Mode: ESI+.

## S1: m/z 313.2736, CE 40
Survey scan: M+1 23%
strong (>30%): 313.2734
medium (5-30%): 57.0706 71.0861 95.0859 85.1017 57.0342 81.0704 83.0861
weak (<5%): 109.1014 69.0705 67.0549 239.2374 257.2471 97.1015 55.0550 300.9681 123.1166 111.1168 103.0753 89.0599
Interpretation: Ion formula C19H37O3+; adduct and structure open. Class: Glycerolipids. Retention 9.9 min.
Peak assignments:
- 313.2734 precursor
- 257.2471 C16H33O2+ (loss of C3H4O)
- 239.2374 C16H31O+ (loss of C3H6O2)
- 123.1166 C9H15+
- 111.1168 C8H15+
- 109.1014 C8H13+
- 103.0753 C5H11O2+
- 97.1015 C7H13+
- 95.0859 C7H11+
- 85.1017 C6H13+
- 83.0861 C6H11+
- 81.0704 C6H9+
- 71.0861 C5H11+
- 69.0705 C5H9+
- 67.0549 C5H7+
- 57.0706 C4H9+
- 57.0342 C3H5O+
- 55.0550 C4H7+

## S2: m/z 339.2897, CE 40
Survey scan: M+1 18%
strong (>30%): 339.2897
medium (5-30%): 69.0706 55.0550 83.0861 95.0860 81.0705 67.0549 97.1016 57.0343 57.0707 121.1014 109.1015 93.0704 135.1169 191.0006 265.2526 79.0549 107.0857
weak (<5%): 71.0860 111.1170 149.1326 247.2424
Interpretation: Ion formula C21H39O3+; adduct and structure open. Class: Glycerolipids. Retention 10.1 min.
Peak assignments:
- 339.2897 precursor
- 265.2526 C18H33O+ (loss of C3H6O2)
- 247.2424 C18H31+ (loss of C3H8O3)
- 149.1326 C11H17+
- 135.1169 C10H15+
- 121.1014 C9H13+
- 111.1170 C8H15+
- 109.1015 C8H13+
- 107.0857 C8H11+
- 97.1016 C7H13+
- 95.0860 C7H11+
- 93.0704 C7H9+
- 83.0861 C6H11+
- 81.0705 C6H9+
- 79.0549 C6H7+
- 71.0860 C5H11+
- 69.0706 C5H9+
- 67.0549 C5H7+
- 57.0707 C4H9+
- 57.0343 C3H5O+
- 55.0550 C4H7+

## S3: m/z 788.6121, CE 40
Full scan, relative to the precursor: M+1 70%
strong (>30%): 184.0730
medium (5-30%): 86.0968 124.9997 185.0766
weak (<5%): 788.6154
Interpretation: Fragments are those of a phosphatidylcholine. Mass fits PC 36:1, C44H86NO8P, as [M+H]+. Retention 9.9 min.
Peak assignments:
- 788.6154 precursor
- 184.0730 C5H15NO4P+
- 124.9997 C2H6O4P+
- 86.0968 C5H12N+

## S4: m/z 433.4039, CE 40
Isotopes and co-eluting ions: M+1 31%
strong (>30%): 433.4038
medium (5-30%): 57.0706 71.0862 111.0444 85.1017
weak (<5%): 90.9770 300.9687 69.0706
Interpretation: Ion formula C29H53O2+; adduct and structure open. Retention 10.4 min.
Peak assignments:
- 433.4038 precursor
- 111.0444 C6H7O2+
- 85.1017 C6H13+
- 71.0862 C5H11+
- 69.0706 C5H9+
- 57.0706 C4H9+

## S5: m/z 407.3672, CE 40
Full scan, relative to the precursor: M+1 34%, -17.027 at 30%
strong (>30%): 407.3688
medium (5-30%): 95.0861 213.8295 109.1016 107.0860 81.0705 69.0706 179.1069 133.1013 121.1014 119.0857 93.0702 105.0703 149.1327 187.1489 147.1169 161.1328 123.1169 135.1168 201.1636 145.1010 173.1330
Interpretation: Ion formula C30H47+; adduct and structure open. Retention 10.4 min.
Peak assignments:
- 407.3688 precursor
- 201.1636 C15H21+
- 187.1489 C14H19+
- 173.1330 C13H17+
- 161.1328 C12H17+
- 149.1327 C11H17+
- 147.1169 C11H15+
- 145.1010 C11H13+
- 135.1168 C10H15+
- 133.1013 C10H13+
- 123.1169 C9H15+
- 121.1014 C9H13+
- 119.0857 C9H11+
- 109.1016 C8H13+
- 107.0860 C8H11+
- 105.0703 C8H9+
- 95.0861 C7H11+
- 93.0702 C7H9+
- 81.0705 C6H9+
- 69.0706 C5H9+

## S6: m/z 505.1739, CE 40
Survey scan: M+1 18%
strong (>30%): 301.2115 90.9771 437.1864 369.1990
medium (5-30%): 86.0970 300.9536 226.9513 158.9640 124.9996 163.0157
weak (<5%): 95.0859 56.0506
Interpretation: Unassigned. Retention 10.4 min.

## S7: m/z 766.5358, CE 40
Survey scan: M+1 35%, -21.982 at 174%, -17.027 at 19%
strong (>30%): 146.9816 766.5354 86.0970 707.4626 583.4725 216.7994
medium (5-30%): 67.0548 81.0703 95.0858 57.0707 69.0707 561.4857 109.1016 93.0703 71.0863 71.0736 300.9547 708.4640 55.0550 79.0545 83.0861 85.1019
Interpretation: Likely formula C41H78NO8P ([M+Na]+, ion C41H78NNaO8P+). Retention 10.1 min.
Peak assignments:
- 766.5354 precursor
- 707.4626 C38H69NaO8P+ (loss of C3H9N)
- 561.4857 C34H66NaO4+
- 146.9816 C2H5NaO4P+
- 109.1016 C8H13+
- 95.0858 C7H11+
- 93.0703 C7H9+
- 86.0970 C5H12N+
- 85.1019 C6H13+
- 83.0861 C6H11+
- 81.0703 C6H9+
- 79.0545 C6H7+
- 71.0863 C5H11+
- 69.0707 C5H9+
- 67.0548 C5H7+
- 57.0707 C4H9+
- 55.0550 C4H7+

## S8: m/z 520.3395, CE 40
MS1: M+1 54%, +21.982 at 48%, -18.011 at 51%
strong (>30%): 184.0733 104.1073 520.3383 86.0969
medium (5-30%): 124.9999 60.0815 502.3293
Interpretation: Fragments are those of a lysophosphatidylcholine. Mass fits LPC 18:2, C26H50NO7P, as [M+H]+. Retention 10.0 min.
Peak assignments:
- 520.3383 precursor
- 502.3293 C26H49NO6P+ (loss of H2O)
- 184.0733 C5H15NO4P+
- 124.9999 C2H6O4P+
- 104.1073 C5H14NO+
- 86.0969 C5H12N+
- 60.0815 C3H10N+

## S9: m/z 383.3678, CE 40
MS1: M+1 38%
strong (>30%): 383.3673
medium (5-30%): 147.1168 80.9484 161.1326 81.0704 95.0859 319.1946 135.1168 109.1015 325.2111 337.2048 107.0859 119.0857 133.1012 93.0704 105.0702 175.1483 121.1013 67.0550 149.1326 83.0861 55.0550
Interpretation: Ion formula C28H47+; adduct and structure open. Class: Steroids and steroid derivatives. Retention 10.0 min.
Peak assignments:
- 383.3673 precursor
- 175.1483 C13H19+
- 161.1326 C12H17+
- 149.1326 C11H17+
- 147.1168 C11H15+
- 135.1168 C10H15+
- 133.1012 C10H13+
- 121.1013 C9H13+
- 119.0857 C9H11+
- 109.1015 C8H13+
- 107.0859 C8H11+
- 105.0702 C8H9+
- 95.0859 C7H11+
- 93.0704 C7H9+
- 83.0861 C6H11+
- 81.0704 C6H9+
- 67.0550 C5H7+
- 55.0550 C4H7+
Ranked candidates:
- Campesterol, CC(C)C(C)CCC(C)C1CCC2C3CC=C4CC(O)CCC4(C)C3CCC12C as [M+H-H2O]+: 26%
- 6alpha-hydroxycampestanol, CC(C)C(C)CCC(C)C1CCC2C3CC(O)C4CC(O)CCC4(C)C3CCC12C as [M+H-2H2O]+: 4%
- other: 70%

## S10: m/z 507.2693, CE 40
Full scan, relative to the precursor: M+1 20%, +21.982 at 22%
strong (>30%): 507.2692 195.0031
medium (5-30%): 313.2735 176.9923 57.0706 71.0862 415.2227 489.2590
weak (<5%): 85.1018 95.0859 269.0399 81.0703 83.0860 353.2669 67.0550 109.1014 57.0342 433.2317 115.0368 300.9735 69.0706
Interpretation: [M+Na]+ of LPG 16:0, C22H45O9P. Retention 9.9 min.
Peak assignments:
- 507.2692 precursor
- 489.2590 C22H43NaO8P+ (loss of H2O)
- 433.2317 C19H39NaO7P+ (loss of C3H6O2)
- 415.2227 C19H37NaO6P+ (loss of C3H8O3)
- 353.2669 C19H38NaO4+
- 313.2735 C19H37O3+
- 195.0031 C3H9NaO6P+
- 176.9923 C3H7NaO5P+
- 115.0368 C3H8NaO3+
- 109.1014 C8H13+
- 95.0859 C7H11+
- 85.1018 C6H13+
- 83.0860 C6H11+
- 81.0703 C6H9+
- 71.0862 C5H11+
- 69.0706 C5H9+
- 67.0550 C5H7+
- 57.0706 C4H9+
- 57.0342 C3H5O+

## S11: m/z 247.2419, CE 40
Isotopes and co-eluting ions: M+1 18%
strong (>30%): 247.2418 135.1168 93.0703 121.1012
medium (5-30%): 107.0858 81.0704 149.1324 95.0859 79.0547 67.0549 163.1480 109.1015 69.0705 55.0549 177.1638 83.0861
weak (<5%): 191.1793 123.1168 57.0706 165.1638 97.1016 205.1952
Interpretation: Ion formula C18H31+; adduct and structure open. Retention 9.8 min.
Peak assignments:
- 247.2418 precursor
- 205.1952 C15H25+ (loss of C3H6)
- 191.1793 C14H23+ (loss of C4H8)
- 177.1638 C13H21+ (loss of C5H10)
- 165.1638 C12H21+ (loss of C6H10)
- 163.1480 C12H19+ (loss of C6H12)
- 149.1324 C11H17+ (loss of C7H14)
- 135.1168 C10H15+
- 123.1168 C9H15+
- 121.1012 C9H13+
- 109.1015 C8H13+
- 107.0858 C8H11+
- 97.1016 C7H13+
- 95.0859 C7H11+
- 93.0703 C7H9+
- 83.0861 C6H11+
- 81.0704 C6H9+
- 79.0547 C6H7+
- 69.0705 C5H9+
- 67.0549 C5H7+
- 57.0706 C4H9+
- 55.0549 C4H7+

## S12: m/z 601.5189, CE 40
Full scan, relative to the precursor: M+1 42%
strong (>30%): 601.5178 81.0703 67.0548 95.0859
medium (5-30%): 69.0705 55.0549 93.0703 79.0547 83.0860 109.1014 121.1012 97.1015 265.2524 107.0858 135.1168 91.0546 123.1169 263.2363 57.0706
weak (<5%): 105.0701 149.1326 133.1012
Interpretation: Ion formula C39H69O4+; adduct and structure open. Retention 10.4 min.
Peak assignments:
- 601.5178 precursor
- 265.2524 C18H33O+
- 149.1326 C11H17+
- 135.1168 C10H15+
- 133.1012 C10H13+
- 123.1169 C9H15+
- 121.1012 C9H13+
- 109.1014 C8H13+
- 107.0858 C8H11+
- 105.0701 C8H9+
- 97.1015 C7H13+
- 95.0859 C7H11+
- 93.0703 C7H9+
- 91.0546 C7H7+
- 83.0860 C6H11+
- 81.0703 C6H9+
- 79.0547 C6H7+
- 69.0705 C5H9+
- 67.0548 C5H7+
- 57.0706 C4H9+
- 55.0549 C4H7+

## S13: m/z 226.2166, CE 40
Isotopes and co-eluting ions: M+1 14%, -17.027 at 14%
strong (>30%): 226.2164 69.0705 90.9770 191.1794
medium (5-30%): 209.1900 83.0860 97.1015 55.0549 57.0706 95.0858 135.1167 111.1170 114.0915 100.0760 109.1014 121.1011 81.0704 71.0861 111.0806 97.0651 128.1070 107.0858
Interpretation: Ion formula C14H28NO+; adduct and structure open. Class: Fatty Acyls. Retention 9.8 min.
Peak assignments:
- 226.2164 precursor
- 209.1900 C14H25O+ (loss of NH3)
- 191.1794 C14H23+ (loss of H2O + NH3)
- 128.1070 C7H14NO+ (loss of C7H14)
- 121.1011 C9H13+
- 114.0915 C6H12NO+
- 111.1170 C8H15+
- 111.0806 C7H11O+
- 109.1014 C8H13+
- 107.0858 C8H11+
- 100.0760 C5H10NO+
- 97.1015 C7H13+
- 97.0651 C6H9O+
- 95.0858 C7H11+
- 83.0860 C6H11+
- 81.0704 C6H9+
- 71.0861 C5H11+
- 69.0705 C5H9+
- 57.0706 C4H9+
- 55.0549 C4H7+

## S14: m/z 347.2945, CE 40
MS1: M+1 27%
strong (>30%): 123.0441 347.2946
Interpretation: Ion formula C23H39O2+; adduct and structure open. Retention 10.4 min.
Peak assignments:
- 347.2946 precursor
- 123.0441 C7H7O2+
Ranked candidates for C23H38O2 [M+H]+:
- 2-heptadecylcyclohexa-2,5-diene-1,4-dione, CCCCCCCCCCCCCCCCCC1=CC(=O)C=CC1=O: 28%
- 4-[(Z)-heptadec-10-enyl]benzene-1,2-diol, CCCCCCC=CCCCCCCCCCc1ccc(O)c(O)c1: 9%
- heptadecenylresorcinol, CCCCCCCCCCCCCCCC=Cc1c(O)cccc1O: 3%
- other: 60%

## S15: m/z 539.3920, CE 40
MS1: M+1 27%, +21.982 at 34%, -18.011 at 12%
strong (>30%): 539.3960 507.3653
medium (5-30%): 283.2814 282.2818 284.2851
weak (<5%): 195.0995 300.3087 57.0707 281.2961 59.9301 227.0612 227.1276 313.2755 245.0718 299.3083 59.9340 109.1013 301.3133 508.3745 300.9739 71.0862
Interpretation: Likely formula C29H56O7 ([M+Na]+, ion C29H56NaO7+). Class: Glycerolipids. Retention 10.4 min.
Peak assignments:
- 539.3960 precursor
- 507.3653 C28H52NaO6+ (loss of CH4O)
- 313.2755 C19H37O3+
- 227.1276 C12H19O4+
- 195.0995 C9H16NaO3+
- 109.1013 C8H13+
- 71.0862 C5H11+
- 57.0707 C4H9+

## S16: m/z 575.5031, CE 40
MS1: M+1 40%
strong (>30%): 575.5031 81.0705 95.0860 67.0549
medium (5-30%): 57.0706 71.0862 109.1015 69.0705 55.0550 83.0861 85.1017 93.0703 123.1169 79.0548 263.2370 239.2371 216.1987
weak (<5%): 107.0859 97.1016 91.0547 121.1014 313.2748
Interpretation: Ion formula C37H67O4+; adduct and structure open. Class: Glycerolipids. Retention 10.3 min.
Peak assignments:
- 575.5031 precursor
- 313.2748 C19H37O3+
- 263.2370 C18H31O+
- 239.2371 C16H31O+
- 123.1169 C9H15+
- 121.1014 C9H13+
- 109.1015 C8H13+
- 107.0859 C8H11+
- 97.1016 C7H13+
- 95.0860 C7H11+
- 93.0703 C7H9+
- 91.0547 C7H7+
- 85.1017 C6H13+
- 83.0861 C6H11+
- 81.0705 C6H9+
- 79.0548 C6H7+
- 71.0862 C5H11+
- 69.0705 C5H9+
- 67.0549 C5H7+
- 57.0706 C4H9+
- 55.0550 C4H7+

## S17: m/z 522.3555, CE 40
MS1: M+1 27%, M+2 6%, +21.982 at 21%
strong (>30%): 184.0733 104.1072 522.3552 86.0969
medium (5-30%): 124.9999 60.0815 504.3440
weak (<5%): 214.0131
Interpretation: [M+H]+ of LPC 18:1, C26H52NO7P (rule-based lipid annotation). Retention 9.9 min.
Peak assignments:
- 522.3552 precursor
- 504.3440 C26H51NO6P+ (loss of H2O)
- 184.0733 C5H15NO4P+
- 124.9999 C2H6O4P+
- 104.1072 C5H14NO+
- 86.0969 C5H12N+
- 60.0815 C3H10N+

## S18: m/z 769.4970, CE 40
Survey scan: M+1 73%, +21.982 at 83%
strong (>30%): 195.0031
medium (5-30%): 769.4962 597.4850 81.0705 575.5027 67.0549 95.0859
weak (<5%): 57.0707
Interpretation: Likely formula C40H75O10P ([M+Na]+, ion C40H75NaO10P+). Class: Glycerophospholipids. Retention 9.9 min.
Peak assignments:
- 769.4962 precursor
- 195.0031 C3H9NaO6P+
- 95.0859 C7H11+
- 81.0705 C6H9+
- 67.0549 C5H7+
- 57.0707 C4H9+

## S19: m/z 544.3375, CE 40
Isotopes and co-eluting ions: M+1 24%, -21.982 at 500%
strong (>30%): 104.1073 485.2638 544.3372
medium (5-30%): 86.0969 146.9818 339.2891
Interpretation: [M+Na]+ of LPC 18:1, C26H52NO7P; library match, given at the level the spectrum supports. Class: lysophosphatidylcholine. Retention 9.9 min.
Peak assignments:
- 544.3372 precursor
- 485.2638 C23H43NaO7P+ (loss of C3H9N)
- 146.9818 C2H5NaO4P+
- 104.1073 C5H14NO+
- 86.0969 C5H12N+

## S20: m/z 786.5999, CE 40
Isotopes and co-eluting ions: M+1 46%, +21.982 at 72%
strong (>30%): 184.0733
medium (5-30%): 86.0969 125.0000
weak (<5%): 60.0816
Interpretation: Fragments are those of a phosphatidylcholine. Mass fits PC 36:2, C44H84NO8P, as [M+H]+. Retention 10.4 min.
Peak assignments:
- 184.0733 C5H15NO4P+
- 125.0000 C2H6O4P+
- 86.0969 C5H12N+
- 60.0816 C3H10N+

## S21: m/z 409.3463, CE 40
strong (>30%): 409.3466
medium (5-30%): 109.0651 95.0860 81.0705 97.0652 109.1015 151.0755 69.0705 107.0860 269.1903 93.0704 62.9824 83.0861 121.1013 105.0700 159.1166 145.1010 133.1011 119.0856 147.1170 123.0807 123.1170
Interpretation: Ion formula C29H45O+; adduct and structure open. Another ion of the same compound would help confirm this. Retention 10.4 min.
Peak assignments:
- 409.3466 precursor
- 269.1903 C19H25O+
- 159.1166 C12H15+
- 147.1170 C11H15+
- 145.1010 C11H13+
- 133.1011 C10H13+
- 123.1170 C9H15+
- 123.0807 C8H11O+
- 121.1013 C9H13+
- 119.0856 C9H11+
- 109.1015 C8H13+
- 109.0651 C7H9O+
- 107.0860 C8H11+
- 105.0700 C8H9+
- 97.0652 C6H9O+
- 95.0860 C7H11+
- 93.0704 C7H9+
- 83.0861 C6H11+
- 81.0705 C6H9+
- 69.0705 C5H9+

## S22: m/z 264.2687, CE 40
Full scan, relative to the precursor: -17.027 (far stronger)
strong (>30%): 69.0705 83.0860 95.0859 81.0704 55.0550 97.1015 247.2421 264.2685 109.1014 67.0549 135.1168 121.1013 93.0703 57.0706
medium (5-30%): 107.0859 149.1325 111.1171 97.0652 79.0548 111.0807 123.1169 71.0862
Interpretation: Ion formula C18H34N+; adduct and structure open. Retention 9.8 min.
Peak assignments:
- 264.2685 precursor
- 247.2421 C18H31+ (loss of NH3)
- 149.1325 C11H17+
- 135.1168 C10H15+
- 123.1169 C9H15+
- 121.1013 C9H13+
- 111.1171 C8H15+
- 109.1014 C8H13+
- 107.0859 C8H11+
- 97.1015 C7H13+
- 95.0859 C7H11+
- 93.0703 C7H9+
- 83.0860 C6H11+
- 81.0704 C6H9+
- 79.0548 C6H7+
- 71.0862 C5H11+
- 69.0705 C5H9+
- 67.0549 C5H7+
- 57.0706 C4H9+
- 55.0550 C4H7+

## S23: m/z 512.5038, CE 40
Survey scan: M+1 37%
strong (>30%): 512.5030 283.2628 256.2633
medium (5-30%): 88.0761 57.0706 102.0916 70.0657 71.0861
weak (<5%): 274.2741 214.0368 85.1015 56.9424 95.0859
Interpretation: Ion formula C32H66NO3+; adduct and structure open. Retention 10.1 min.
Peak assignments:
- 512.5030 precursor
- 283.2628 C18H35O2+
- 274.2741 C16H36NO2+
- 256.2633 C16H34NO+
- 102.0916 C5H12NO+
- 95.0859 C7H11+
- 88.0761 C4H10NO+
- 85.1015 C6H13+
- 71.0861 C5H11+
- 70.0657 C4H8N+
- 57.0706 C4H9+

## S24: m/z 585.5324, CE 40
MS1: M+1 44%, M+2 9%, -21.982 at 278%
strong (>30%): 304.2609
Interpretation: Ion formula C36H70N2NaO2+; adduct and structure open. Another ion of the same compound would help confirm this. Retention 10.0 min.
Peak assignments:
- 304.2609 C18H35NNaO+

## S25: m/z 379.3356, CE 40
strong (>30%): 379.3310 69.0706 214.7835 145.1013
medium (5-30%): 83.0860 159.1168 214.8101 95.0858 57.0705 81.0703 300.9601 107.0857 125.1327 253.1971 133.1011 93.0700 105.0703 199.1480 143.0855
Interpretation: Ion formula C28H43+; adduct and structure open. Class: Steroids and steroid derivatives. Retention 10.0 min.
Peak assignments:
- 199.1480 C15H19+
- 159.1168 C12H15+
- 145.1013 C11H13+
- 143.0855 C11H11+
- 133.1011 C10H13+
- 125.1327 C9H17+
- 107.0857 C8H11+
- 105.0703 C8H9+
- 95.0858 C7H11+
- 93.0700 C7H9+
- 83.0860 C6H11+
- 81.0703 C6H9+
- 69.0706 C5H9+
- 57.0705 C4H9+
Ranked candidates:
- Ergosterol, CC(C)C(C)C=CC(C)C1CCC2C3=CC=C4CC(O)CCC4(C)C3CCC21C as [M+H-H2O]+: 30%
- CC1=C(C=CC2=CCCC3(C)C2CCC3C(C)C=CC(C)C(C)C)CC(O)CC1 as [M+H-H2O]+: 4%
- 5alpha-ergosta-7,22-diene-3beta,5-diol, CC(C)C(C)C=CC(C)C1CCC2C3=CCC4(O)CC(O)CCC4(C)C3CCC21C as [M+H-2H2O]+: 4%
- CC(C)C(C)C=CC(C)C1CCC2C3C(O)C=C4CC(O)CCC4(C)C3CCC12C as [M+H-2H2O]+: 4%
- other: 58%

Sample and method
Species: Triticum aestivum
Instrument: Thermo Q Exactive HF-X Orbitrap
Method: positive polarity, C18
Material: grain
Strain: Zhengmai 7698
Extract: 80% methanol
Sample: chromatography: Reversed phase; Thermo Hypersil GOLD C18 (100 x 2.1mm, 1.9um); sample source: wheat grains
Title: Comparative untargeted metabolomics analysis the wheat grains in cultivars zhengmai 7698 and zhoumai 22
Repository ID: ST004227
